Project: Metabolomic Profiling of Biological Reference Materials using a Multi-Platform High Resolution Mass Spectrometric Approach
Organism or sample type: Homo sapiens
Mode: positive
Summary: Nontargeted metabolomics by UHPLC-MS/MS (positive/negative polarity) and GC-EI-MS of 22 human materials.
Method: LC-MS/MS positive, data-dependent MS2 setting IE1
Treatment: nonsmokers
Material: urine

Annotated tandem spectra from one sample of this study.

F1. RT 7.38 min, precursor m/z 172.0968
172.0974;826 C8H14NO3+ precursor
157.0682;195
156.0638;53
155.1178;295
154.1220;84
154.0862;537 C8H12NO2+ (H2O lost)
144.1019;763 C7H14NO2+ (CO lost)
136.0760;32
130.0863;47 C6H12NO2+ (C2H2O lost)
127.0865;27
126.1274;28
126.0913;806 C7H12NO+ (CH2O2 lost)
126.0548;55 C6H8NO2+ (C2H6O lost)
124.0756;211 C7H10NO+ (CH4O2 lost)
112.0756;262 C6H10NO+ (C2H4O2 lost)
110.0600;66 C6H8NO+ (C2H6O2 lost)
108.0806;32
89.0710;48
84.0807;1000 C5H10N+ (C3H4O3 lost)
72.0444;35
71.0492;27
58.0654;94 C3H8N+
The ion is C8H14NO3+.

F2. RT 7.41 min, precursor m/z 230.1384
230.1385;965 C11H20NO4+ precursor
171.0651;453 C8H11O4+ (C3H9N lost)
167.0941;29
150.0550;25
144.1019;28
85.0284;1000 C4H5O2+
69.0335;49 C4H5O+
60.0810;110 C3H10N+
Lipid: CAR 4:1 (C11H19NO4, [M+H]+).

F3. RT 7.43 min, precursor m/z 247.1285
247.1286;279 C10H19N2O5+ precursor
230.1021;235 C10H16NO5+ (NH3 lost)
229.1182;21
184.0967;246 C9H14NO3+ (CH5NO2 lost)
156.1018;25
130.0498;186 C5H8NO3+
118.0861;1000 C5H12NO2+
84.0443;212 C4H6NO+
72.0808;714 C4H10N+
The ion is C10H19N2O5+. Likely class: Carboxylic acids and derivatives.

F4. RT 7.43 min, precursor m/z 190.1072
190.1071;136 C8H16NO4+ precursor
173.0295;66
172.0967;344 C8H14NO3+ (H2O lost)
154.0862;215 C8H12NO2+ (2 H2O lost)
148.0967;230 C6H14NO3+ (C2H2O lost)
144.1019;1000 C7H14NO2+ (CH2O2 lost)
130.0856;32
126.0910;33
102.0913;410 C5H12NO+ (C3H4O3 lost)
100.0393;28
85.0647;193 C5H9O+
84.0808;202 C5H10N+
72.0808;31
60.0446;54 C2H6NO+
The ion is C8H16NO4+.

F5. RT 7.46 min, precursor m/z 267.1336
267.1338;1000 C13H19N2O4+ precursor
256.9962;27
238.9856;13
222.9922;11
208.0604;532 C10H10NO4+ (C3H9N lost)
144.1019;173 C7H14NO2+
124.0393;400 C6H6NO2+
120.0809;34 C8H10N+
96.0445;18
85.0284;121 C4H5O2+
60.0810;101 C3H10N+
58.0651;11
The ion is C13H19N2O4+.
